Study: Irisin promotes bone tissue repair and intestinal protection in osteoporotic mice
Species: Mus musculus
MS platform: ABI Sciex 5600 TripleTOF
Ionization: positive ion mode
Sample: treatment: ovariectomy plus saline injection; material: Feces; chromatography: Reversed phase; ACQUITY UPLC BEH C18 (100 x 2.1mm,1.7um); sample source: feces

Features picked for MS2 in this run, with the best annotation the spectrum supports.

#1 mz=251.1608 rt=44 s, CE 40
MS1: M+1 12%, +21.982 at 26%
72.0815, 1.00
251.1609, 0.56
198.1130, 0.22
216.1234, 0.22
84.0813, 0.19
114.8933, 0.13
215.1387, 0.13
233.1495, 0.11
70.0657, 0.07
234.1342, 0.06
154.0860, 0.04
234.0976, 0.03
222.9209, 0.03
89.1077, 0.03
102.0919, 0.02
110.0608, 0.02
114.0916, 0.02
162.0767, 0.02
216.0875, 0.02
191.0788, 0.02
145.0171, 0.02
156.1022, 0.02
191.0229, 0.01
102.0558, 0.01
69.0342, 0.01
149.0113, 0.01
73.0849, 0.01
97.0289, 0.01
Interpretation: Ion C10H23N2O5+, likely [M+H]+ of C10H22N2O5; structure open. Class: Organooxygen compounds.
Peak formulas, by exact mass: 251.1609: C10H23N2O5+ precursor; 234.1342: C10H20NO5+ (NH3 lost); 233.1495: C10H21N2O4+ (H2O lost); 216.1234: C10H18NO4+ (H2O + NH3 lost); 198.1130: C10H16NO3+ (2 H2O + NH3 lost); 84.0813: C5H10N+; 72.0815: C4H10N+; 70.0657: C4H8N+
Ranked candidates for C10H22N2O5 [M+H]+: NCCCCNCC(=O)C(O)C(O)C(O)CO (in silico) 0.05; NCCCCNC1C(O)OC(CO)C(O)C1O (in silico) 0.04; NCCCCNCC1(O)OC(CO)C(O)C1O (in silico) 0.04; NCCCCNC(C=O)C(O)C(O)C(O)CO (in silico) 0.03; none of these 0.84

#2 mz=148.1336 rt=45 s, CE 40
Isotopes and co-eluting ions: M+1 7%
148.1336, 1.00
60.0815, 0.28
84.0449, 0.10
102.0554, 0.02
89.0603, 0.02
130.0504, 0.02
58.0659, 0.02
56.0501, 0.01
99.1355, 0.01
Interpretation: The ion is C7H18NO2+.
Peak formulas, by exact mass: 148.1336: C7H18NO2+ precursor; 60.0815: C3H10N+ (C4H8O2 lost); 58.0659: C3H8N+ (C4H10O2 lost)
Ranked candidates for C7H18NO2 [M]+: 2-(2-hydroxyethoxy)ethyl-trimethylazanium, C[N+](C)(C)CCOCCO 0.14; 2,4-dihydroxybutyl(trimethyl)azanium, C[N+](C)(C)CC(O)CCO 0.07; CC(O)C(O)C[N+](C)(C)C (in silico) 0.07; none of these 0.72

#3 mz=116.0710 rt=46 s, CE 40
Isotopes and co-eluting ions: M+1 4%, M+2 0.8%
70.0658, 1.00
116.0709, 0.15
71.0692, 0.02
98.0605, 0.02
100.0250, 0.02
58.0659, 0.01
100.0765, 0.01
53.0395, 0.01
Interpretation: The ion is C5H10NO2+.
Peak formulas, by exact mass: 116.0709: C5H10NO2+ precursor; 70.0658: C4H8N+ (CH2O2 lost)

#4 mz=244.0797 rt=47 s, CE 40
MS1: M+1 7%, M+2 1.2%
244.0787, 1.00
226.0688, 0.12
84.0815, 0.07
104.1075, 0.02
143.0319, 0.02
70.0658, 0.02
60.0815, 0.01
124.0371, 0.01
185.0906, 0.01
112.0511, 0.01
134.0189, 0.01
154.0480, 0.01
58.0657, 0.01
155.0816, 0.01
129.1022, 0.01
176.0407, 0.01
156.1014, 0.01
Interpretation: Ion C8H15NNaO6+, likely [M+Na]+ of C8H15NO6; structure open. Class: Organooxygen compounds.
Peak formulas, by exact mass: 244.0787: C8H15NNaO6+ precursor; 226.0688: C8H13NNaO5+ (H2O lost); 154.0480: C5H9NNaO3+ (C3H6O3 lost); 143.0319: C4H8NaO4+; 124.0371: C4H7NNaO2+; 104.1075: C5H14NO+; 84.0815: C5H10N+; 70.0658: C4H8N+; 60.0815: C3H10N+; 58.0657: C3H8N+
Ranked candidates for C8H15NO6 [M+Na]+: CN(C=O)C1C(O)OC(CO)C(O)C1O 0.28; N-Acetyl-D-Mannosamine, CC(=O)NC(C=O)C(O)C(O)C(O)CO 0.11; N-acetylglucosamine, CC(=O)NC1C(O)OC(CO)C(O)C1O 0.04; none of these 0.57

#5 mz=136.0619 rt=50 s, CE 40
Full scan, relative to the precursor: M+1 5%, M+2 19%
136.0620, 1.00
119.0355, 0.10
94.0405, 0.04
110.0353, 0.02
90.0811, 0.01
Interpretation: The ion is C5H6N5+.
Peak formulas, by exact mass: 136.0620: C5H6N5+ precursor; 119.0355: C5H3N4+ (NH3 lost); 94.0405: C4H4N3+ (CH2N2 lost)
